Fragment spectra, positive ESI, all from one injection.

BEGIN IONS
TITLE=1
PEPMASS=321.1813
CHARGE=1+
95.0856 7 C7H11+
97.0649 18 C6H9O+
108.0445 14 C6H6NO+
122.0602 38 C7H8NO+ (loss of C10H17NO3)
136.0759 5 C8H10NO+ (loss of C9H15NO3)
138.0915 34 C8H12NO+ (loss of C9H13NO3)
140.1072 20 C8H14NO+ (loss of C9H11NO3)
150.0552 67 C8H8NO2+ (loss of C9H17NO2)
152.0708 9 C8H10NO2+ (loss of C9H15NO2)
164.0708 26 C9H10NO2+ (loss of C8H15NO2)
174.0916 5 C11H12NO+ (loss of C6H13NO3)
202.1225 5 C13H16NO+ (loss of C4H9NO3)
216.1022 5 C13H14NO2+ (loss of C4H11NO2)
216.1383 4 C14H18NO+ (loss of C3H7NO3)
230.1180 17 C14H16NO2+ (loss of C3H9NO2)
244.1336 18 C15H18NO2+ (loss of C2H7NO2)
257.1542 6
272.1285 59 C16H18NO3+ (loss of CH7NO)
275.1650 5
289.1551 100 C16H21N2O3+ (loss of CH4O)
303.1623 8
304.1548 22 C17H22NO4+ (loss of NH3)
END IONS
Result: Composition C17H25N2O4+; not identified further. (p = 0.93). Elutes at 403 s.

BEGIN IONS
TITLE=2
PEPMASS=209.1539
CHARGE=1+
81.0701 7 C6H9+ (loss of C7H12O2)
93.0700 10 C7H9+ (loss of C6H12O2)
95.0856 8 C7H11+ (loss of C6H10O2)
99.0805 9 C6H11O+ (loss of C7H10O)
107.0492 7 C7H7O+ (loss of C6H14O)
107.0856 22 C8H11+ (loss of C5H10O2)
109.1013 100 C8H13+ (loss of C5H8O2)
121.1013 18 C9H13+ (loss of C4H8O2)
131.0857 8 C10H11+ (loss of C3H10O2)
133.1013 10
135.0806 47 C9H11O+ (loss of C4H10O)
135.1167 7 C10H15+ (loss of C3H6O2)
147.1170 8 C11H15+ (loss of C2H6O2)
149.0963 11 C10H13O+ (loss of C3H8O)
149.1327 16 C11H17+ (loss of C2H4O2)
151.1119 79 C10H15O+ (loss of C3H6O)
163.1119 10 C11H15O+ (loss of C2H6O)
163.1483 10 C12H19+ (loss of CH2O2)
173.1327 13 C13H17+ (loss of 2 H2O)
191.1072 7
191.1432 68 C13H19O+ (loss of H2O)
209.1525 18 C13H21O2+ (precursor)
END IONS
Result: Composition C13H21O2+; not identified further. (p = 1.00). Elutes at 401 s.

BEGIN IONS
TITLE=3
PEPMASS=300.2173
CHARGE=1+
85.0287 34 C4H5O2+
99.0442 100 C5H7O2+
139.1118 3
219.1384 4
237.1489 3
241.1439 12 C13H21O4+ (loss of C3H9N)
265.1451 4
300.2194 38 C16H30NO4+ (precursor)
END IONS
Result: Composition C16H30NO4+; not identified further. (p = 1.00). Elutes at 396 s.

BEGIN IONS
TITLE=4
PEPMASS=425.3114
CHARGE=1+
99.0806 6 C6H11O+
101.0963 4
115.0756 13 C6H11O2+
117.0912 100 C6H13O2+
175.1332 32 C9H19O3+
233.1752 7 C12H25O4+ (loss of C9H20O4)
END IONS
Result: Composition C21H45O8+; not identified further. Likely class: Organooxygen compounds. (p = 1.00). Elutes at 417 s.

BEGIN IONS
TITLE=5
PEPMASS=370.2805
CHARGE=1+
87.0442 8 C4H7O2+
89.0599 90 C4H9O2+
131.0707 4
133.0861 100
159.1380 4 C9H19O2+
177.1124 11 C8H17O4+ (loss of C9H23NO3)
221.1381 5
239.1484 4 C10H23O6+ (loss of C7H17NO)
289.1436 3
289.1799 3
307.1544 4
317.1752 5
335.1482 6
335.1862 5
353.1607 3
353.2538 11 C17H37O7+ (loss of NH3)
END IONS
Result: Ion C17H40NO7+, likely [M+NH4]+ of C17H36O7; structure open. Likely class: Organooxygen compounds. (p = 0.96). Elutes at 405 s.
Ranked candidates for C17H36O7 [M+NH4]+: CCCCOCCCOCCOCCOCCOCCOCCO (in silico), p=0.09; CCCCOCC(C)OCCOCCOCCOCCOCCO (in silico), p=0.07; something else, p=0.84

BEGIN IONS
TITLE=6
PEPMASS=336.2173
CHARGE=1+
85.0286 100 C4H5O2+
91.0543 5 C7H7+
105.0700 8 C8H9+
113.0598 19 C6H9O2+
119.0857 5 C9H11+
131.0704 9 C6H11O3+
133.1013 3
144.1020 3
147.1170 25 C11H15+ (loss of C8H15NO4)
157.0498 6 C7H9O4+ (loss of C12H21N)
175.1119 8 C12H15O+ (loss of C7H15NO3)
277.1438 13 C16H21O4+ (loss of C3H9N)
336.2179 51 C19H30NO4+ (precursor)
END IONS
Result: Composition C19H30NO4+; not identified further. Likely class: Fatty Acyls. (p = 1.00). Elutes at 414 s.

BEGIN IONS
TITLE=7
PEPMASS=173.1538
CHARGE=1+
75.0445 4 C3H7O2+ (loss of C7H14)
77.0599 3
81.0701 6 C6H9+ (loss of C4H12O2)
95.0856 8 C7H11+ (loss of C3H10O2)
97.0649 4
97.1013 7 C7H13+ (loss of C3H8O2)
99.0805 8 C6H11O+ (loss of C4H10O)
100.0759 11
109.1014 7 C8H13+ (loss of C2H8O2)
115.1120 14 C7H15O+ (loss of C3H6O)
117.0700 6
117.0912 100 C6H13O2+ (loss of C4H8)
122.0195 9
131.0857 17
145.0648 4
145.1014 17
150.0144 12
173.1537 22 C10H21O2+ (precursor)
END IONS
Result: Ion C10H21O2+, likely [M+H]+ of C10H20O2; structure open. (p = 0.94). Elutes at 411 s.

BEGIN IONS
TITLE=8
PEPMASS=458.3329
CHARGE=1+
87.0443 9 C4H7O2+
89.0599 100 C4H9O2+
103.0755 9 C5H11O2+
115.1119 21 C7H15O+
131.0705 6 C6H11O3+
133.0861 89
159.1382 12 C9H19O2+
177.1124 26 C8H17O4+
221.1387 6 C10H21O5+
283.1758 3
327.2019 21 C14H31O8+ (loss of C7H17NO)
441.3064 8 C21H45O9+ (loss of NH3)
END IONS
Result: Ion C21H48NO9+, likely [M+NH4]+ of C21H44O9; structure open. (p = 0.99). Elutes at 423 s.
Ranked candidates for C21H44O9 [M+NH4]+: CCCCOCC(C)OCCOCCOCCOCCOCCOCCOCCO (in silico), p=0.10; CCCCCOCCOCCOCCOCCOCCOCCOCCOCCO, p=0.10; CCC(C)COCCOCCOCCOCCOCCOCCOCCOCCO, p=0.06; CC(C)CCOCCOCCOCCOCCOCCOCCOCCOCCO, p=0.05; something else, p=0.69

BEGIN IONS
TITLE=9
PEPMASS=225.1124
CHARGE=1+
79.0545 31 C6H7+ (loss of C6H10O4)
81.0701 100 C6H9+ (loss of C6H8O4)
95.0857 12 C7H11+ (loss of C5H6O4)
99.0442 12 C5H7O2+ (loss of C7H10O2)
103.0755 22 C5H11O2+ (loss of C7H6O2)
104.0788 22
105.0700 13 C8H9+ (loss of C4H8O4)
107.0857 19 C8H11+ (loss of C4H6O4)
109.0649 15 C7H9O+ (loss of C5H8O3)
119.0857 12 C9H11+ (loss of C3H6O4)
121.1013 13 C9H13+ (loss of C3H4O4)
123.0806 17 C8H11O+ (loss of C4H6O3)
133.1013 12
141.0911 18 C8H13O2+ (loss of C4H4O2)
147.1169 17 C11H15+ (loss of CH2O4)
149.0963 14 C10H13O+ (loss of C2H4O3)
151.1119 16 C10H15O+ (loss of C2H2O3)
161.1328 17
165.1276 14
207.1383 33
207.1742 12
225.1119 35 C12H17O4+ (precursor)
END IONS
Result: Composition C12H17O4+; not identified further. (p = 1.00). Elutes at 419 s.

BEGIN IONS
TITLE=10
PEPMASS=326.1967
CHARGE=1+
85.0286 100 C4H5O2+
131.0494 11 C9H7O+ (loss of C8H21NO4)
144.1021 4 C7H14NO2+ (loss of C10H14O3)
165.0913 21 C10H13O2+ (loss of C7H15NO3)
183.1019 81 C10H15O3+ (loss of C7H13NO2)
267.1232 31 C14H19O5+ (loss of C3H9N)
326.1969 46 C17H28NO5+ (precursor)
END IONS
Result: acylcarnitine; CAR 10:3;O; C17H27NO5; [M+H]+. Elutes at 409 s.

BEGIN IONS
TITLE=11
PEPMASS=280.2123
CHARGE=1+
81.0702 3
87.0443 9 C4H7O2+ (loss of C9H23NO3)
87.0807 3
89.0599 100 C4H9O2+ (loss of C9H21NO3)
90.0632 40
98.9843 9
101.0964 7 C6H13O+ (loss of C7H17NO4)
102.0996 4
103.0755 6 C5H11O2+ (loss of C8H19NO3)
117.0549 15 C5H9O3+ (loss of C8H21NO2)
126.0222 7
129.0912 5 C7H13O2+ (loss of C6H17NO3)
145.1223 4
146.1258 4
147.1020 7 C7H15O3+ (loss of C6H15NO2)
148.1050 7
160.1416 3
217.1229 3
219.1751 14
220.1699 12
234.1555 3
262.1814 9
END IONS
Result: Ion C13H30NO5+, likely [M+NH4]+ of C13H26O5; structure open. (p = 0.95). Elutes at 421 s.

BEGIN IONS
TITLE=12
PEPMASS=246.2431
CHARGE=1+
81.0702 7 C6H9+ (loss of C8H23NO2)
83.0858 5 C6H11+ (loss of C8H21NO2)
84.0810 2 C5H10N+ (loss of C9H22O2)
85.1014 1 C6H13+ (loss of C8H19NO2)
95.0858 1 C7H11+ (loss of C7H21NO2)
97.1013 6 C7H13+ (loss of C7H19NO2)
109.1014 2 C8H13+ (loss of C6H19NO2)
111.1170 3 C8H15+ (loss of C6H17NO2)
123.1170 10 C9H15+ (loss of C5H17NO2)
147.1172 2
151.1116 1
165.1277 2
169.1226 5
193.1231 1
200.1064 1
205.0859 1
210.2218 1 C14H28N+ (loss of 2 H2O)
228.1006 2
228.2327 16 C14H30NO+ (loss of H2O)
229.1255 1
229.1445 6
246.2433 100 C14H32NO2+ (precursor)
END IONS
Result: Ion C14H32NO2+, likely [M+H]+ of C14H31NO2; structure open. (p = 0.83). Elutes at 415 s.

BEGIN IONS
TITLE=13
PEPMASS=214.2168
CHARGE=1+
81.0701 2 C6H9+ (loss of C7H19NO)
83.0857 1
84.0811 2 C5H10N+ (loss of C8H18O)
85.1014 22 C6H13+ (loss of C7H15NO)
95.0857 7 C7H11+ (loss of C6H17NO)
109.1013 2 C8H13+ (loss of C5H15NO)
112.0759 3
113.0962 30 C7H13O+ (loss of C6H15N)
122.0364 1
125.0598 5
137.0599 1
168.1752 1
183.1746 17 C12H23O+ (loss of CH5N)
196.1699 6
196.2062 6 C13H26N+ (loss of H2O)
214.2168 100 C13H28NO+ (precursor)
END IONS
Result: Ion C13H28NO+, likely [M+H]+ of C13H27NO; structure open. (p = 0.96). Elutes at 403 s.
Ranked candidates for C13H27NO [M+H]+: CCCCCCC(=O)CCCCCNC (in silico), p=0.11; something else, p=0.89

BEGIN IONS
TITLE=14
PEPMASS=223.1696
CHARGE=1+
93.0700 6 C7H9+ (loss of C7H14O2)
95.0856 6 C7H11+ (loss of C7H12O2)
107.0857 9 C8H11+ (loss of C6H12O2)
109.1013 5 C8H13+ (loss of C6H10O2)
121.1013 11 C9H13+ (loss of C5H10O2)
123.0806 19 C8H11O+ (loss of C6H12O)
133.1013 6
135.0806 7 C9H11O+ (loss of C5H12O)
135.1170 5 C10H15+ (loss of C4H8O2)
145.1013 9 C11H13+ (loss of C3H10O2)
149.0963 11 C10H13O+ (loss of C4H10O)
149.1327 10 C11H17+ (loss of C3H6O2)
151.1120 6 C10H15O+ (loss of C4H8O)
159.1171 6 C12H15+ (loss of C2H8O2)
161.1328 5 C12H17+ (loss of C2H6O2)
163.1119 11 C11H15O+ (loss of C3H8O)
165.0913 7 C10H13O2+ (loss of C4H10)
177.1275 8 C12H17O+ (loss of C2H6O)
187.1484 10 C14H19+ (loss of 2 H2O)
205.1252 9
205.1590 100 C14H21O+ (loss of H2O)
223.1695 47 C14H23O2+ (precursor)
END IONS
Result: Ion C14H23O2+, likely [M+H]+ of C14H22O2; structure open. (p = 0.84). Elutes at 399 s.

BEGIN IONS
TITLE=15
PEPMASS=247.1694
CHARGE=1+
93.0701 4 C7H9+ (loss of C9H14O2)
119.0493 3
119.0857 4 C9H11+ (loss of C7H12O2)
131.0857 5 C10H11+ (loss of C6H12O2)
145.1014 11 C11H13+ (loss of C5H10O2)
148.0884 6
159.0808 4
159.1170 6 C12H15+ (loss of C4H8O2)
173.0963 57 C12H13O+ (loss of C4H10O)
173.1315 4
177.0913 4
187.1123 4
187.1483 22 C14H19+ (loss of C2H4O2)
189.1276 8 C13H17O+ (loss of C3H6O)
201.1275 6 C14H17O+ (loss of C2H6O)
203.1434 7 C14H19O+ (loss of C2H4O)
205.1590 100 C14H21O+ (loss of C2H2O)
219.1380 6 C14H19O2+ (loss of C2H4)
229.0867 4
229.1234 6
229.1589 6 C16H21O+ (loss of H2O)
247.1696 47 C16H23O2+ (precursor)
END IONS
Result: Composition C16H23O2+; not identified further. (p = 1.00). Elutes at 425 s.

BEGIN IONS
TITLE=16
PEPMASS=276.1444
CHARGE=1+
87.0443 24 C4H7O2+ (loss of C8H15NO4)
155.0705 100 C8H11O3+ (loss of C4H11NO3)
173.0812 20 C8H13O4+ (loss of C4H9NO2)
190.0864 15 C11H12NO2+ (loss of CH10O4)
205.1099 8
206.1179 3
223.1332 3
241.1074 11 C12H17O5+ (loss of H2O + NH3)
241.1436 3
258.1526 3
259.1180 46 C12H19O6+ (loss of NH3)
276.1463 8 C12H22NO6+ (precursor)
END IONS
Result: Composition C12H22NO6+; not identified further. (p = 1.00). Elutes at 411 s.

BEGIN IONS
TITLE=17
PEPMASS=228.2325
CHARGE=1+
81.0703 1 C6H9+ (loss of C8H21NO)
85.1014 9 C6H13+ (loss of C8H17NO)
95.0856 3 C7H11+ (loss of C7H19NO)
109.1012 1 C8H13+ (loss of C6H17NO)
113.0962 15 C7H13O+ (loss of C7H17N)
147.1171 1
165.1280 1
182.1545 1
183.1747 7 C12H23O+ (loss of C2H7N)
193.1227 1
196.0767 1
211.1338 1
228.2327 100 C14H30NO+ (precursor)
END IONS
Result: Composition C14H30NO+; not identified further. (p = 1.00) May be an in-source fragment of scan 12. Elutes at 415 s.

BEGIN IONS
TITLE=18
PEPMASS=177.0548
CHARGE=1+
79.0545 1 C6H7+ (loss of C4H2O3)
91.0544 1 C7H7+ (loss of C3H2O3)
93.0701 1 C7H9+ (loss of C3O3)
95.0493 1 C6H7O+ (loss of C4H2O2)
99.0441 1
103.0391 3
103.0542 1 C8H7+ (loss of C2H2O3)
105.0701 2 C8H9+ (loss of C2O3)
107.0857 1
117.0700 1
118.0415 2 C8H6O+•
121.0650 11 C8H9O+ (loss of C2O2)
121.1012 1
131.0857 3
133.0650 12 C9H9O+ (loss of CO2)
133.1013 1
135.0805 1
149.0599 2 C9H9O2+ (loss of CO)
149.0962 1
159.0807 3
159.1172 1
177.0549 100 C10H9O3+ (precursor)
END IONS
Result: Ion C10H9O3+, likely [M+H]+ of C10H8O3; structure open. (p = 0.74). Elutes at 396 s.
Ranked candidates for C10H8O3 [M+H]+: herniarin, COc1ccc2ccc(=O)oc2c1, p=0.06; 6-methoxycoumarin, COc1ccc2oc(=O)ccc2c1, p=0.05; something else, p=0.89

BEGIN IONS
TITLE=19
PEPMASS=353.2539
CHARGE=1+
81.0702 3
87.0442 6 C4H7O2+
89.0599 100 C4H9O2+
95.0857 4
103.0756 12 C5H11O2+
107.0856 3
115.1120 31 C7H15O+
133.0862 87
159.1382 11 C9H19O2+ (loss of C8H18O5)
177.1128 8 C8H17O4+ (loss of C9H20O3)
239.1495 19 C10H23O6+ (loss of C7H14O)
289.1806 3
317.1751 3
353.2525 4 C17H37O7+ (precursor)
END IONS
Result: Ion C17H37O7+, likely [M+H]+ of C17H36O7; structure open. (p = 0.99). Elutes at 408 s.

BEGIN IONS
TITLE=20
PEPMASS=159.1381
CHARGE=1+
81.0701 4
87.0442 5 C4H7O2+ (loss of C5H12)
91.0543 9
95.0856 4 C7H11+ (loss of C2H8O2)
103.0755 100 C5H11O2+ (loss of C4H8)
105.0699 6
117.0701 51
129.0697 4
131.0858 28
141.0186 3
144.0934 7
END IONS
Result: Ion C9H19O2+, likely [M+H]+ of C9H18O2; structure open. (p = 0.94). Elutes at 417 s.
Ranked candidates for C9H18O2 [M+H]+: Perlargonic acid, CCCCCCCCC(=O)O, p=0.09; 3,5,5-trimethyl-hexanoic acid, CC(CC(=O)O)CC(C)(C)C, p=0.06; 2-methyloctanoic acid, CCCCCCC(C)C(=O)O, p=0.06; Methyl n-octanoate, CCCCCCCC(=O)OC, p=0.06; 7-methyloctanoic acid, CC(C)CCCCCC(=O)O, p=0.05; something else, p=0.68

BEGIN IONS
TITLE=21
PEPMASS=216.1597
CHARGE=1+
86.0966 90 C5H12N+ (loss of C6H10O3)
128.1071 79 C7H14NO+ (loss of C4H8O2)
170.1177 100 C9H16NO2+ (loss of C2H6O)
174.1490 13 C9H20NO2+ (loss of C2H2O)
216.1593 3 C11H22NO3+ (precursor)
END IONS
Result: Ethyl 3-(N-butylacetamido)propionate, CCCCN(CCC(=O)OCC)C(C)=O; C11H21NO3, [M+H]+. No standard was run. (p = 0.96). Elutes at 415 s.
Ranked candidates for C11H21NO3 [M+H]+: Ethyl 3-(N-butylacetamido)propionate, CCCCN(CCC(=O)OCC)C(C)=O, p=0.96; something else, p=0.04

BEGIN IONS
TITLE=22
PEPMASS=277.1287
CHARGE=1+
105.0183 7 C3H5O4+ (loss of C9H16O3)
115.0391 3 C5H7O3+ (loss of C7H14O4)
129.0183 10 C5H5O4+ (loss of C7H16O3)
133.0496 17 C5H9O4+ (loss of C7H12O3)
139.0027 3
157.0497 100 C7H9O4+ (loss of C5H12O3)
203.0915 4 C9H15O5+ (loss of C3H6O2)
END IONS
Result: Neutral formula C12H20O7 ([M+H]+); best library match Triethyl citrate, SMILES CCOC(=O)CC(O)(CC(=O)OCC)C(=O)OCC. Elutes at 408 s.

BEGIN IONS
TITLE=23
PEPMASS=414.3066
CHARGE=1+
87.0443 6 C4H7O2+
89.0599 100 C4H9O2+
103.0755 9 C5H11O2+
115.1119 27 C7H15O+
131.0704 4
133.0861 70
159.1382 13 C9H19O2+
177.1124 36 C8H17O4+
283.1756 32 C12H27O7+ (loss of C7H17NO)
323.2069 3
397.2803 15 C19H41O8+ (loss of NH3)
END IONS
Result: Ion C19H44NO8+, likely [M+NH4]+ of C19H40O8; structure open. (p = 0.99). Elutes at 416 s.
Ranked candidates for C19H40O8 [M+NH4]+: CCCCOCC(C)OCCOCCOCCOCCOCCOCCO (in silico), p=0.09; CCCCOCCCOCCOCCOCCOCCOCCOCCO (in silico), p=0.07; something else, p=0.84

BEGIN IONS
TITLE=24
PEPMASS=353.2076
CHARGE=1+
89.0599 5
136.0759 11 C8H10NO+
164.0708 100 C9H10NO2+ (loss of C9H19NO3)
196.0971 58 C10H14NO3+ (loss of C8H15NO2)
END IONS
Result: Ion formula probably C18H29N2O5+. (p = 0.79). Elutes at 403 s.

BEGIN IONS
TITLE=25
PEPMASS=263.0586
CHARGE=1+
171.1171 3
199.1121 2
210.0791 14 C13H10N2O+•
217.1229 5
245.0481 81 C13H10ClN2O+ (loss of H2O)
245.1542 3
263.0588 100 C13H12ClN2O2+ (precursor)
END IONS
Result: [M+H]+ of C13H11ClN2O2: Clonixin, Cc1c(Cl)cccc1Nc1ncccc1C(=O)O, or an isomer much like it. (p = 0.97). Elutes at 397 s.
Ranked candidates for C13H11ClN2O2 [M+H]+: Clonixin, Cc1c(Cl)cccc1Nc1ncccc1C(=O)O, p=0.50; something else, p=0.50

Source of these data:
Source given for the study: environmental samples
Acquired on: Q Exactive
Material: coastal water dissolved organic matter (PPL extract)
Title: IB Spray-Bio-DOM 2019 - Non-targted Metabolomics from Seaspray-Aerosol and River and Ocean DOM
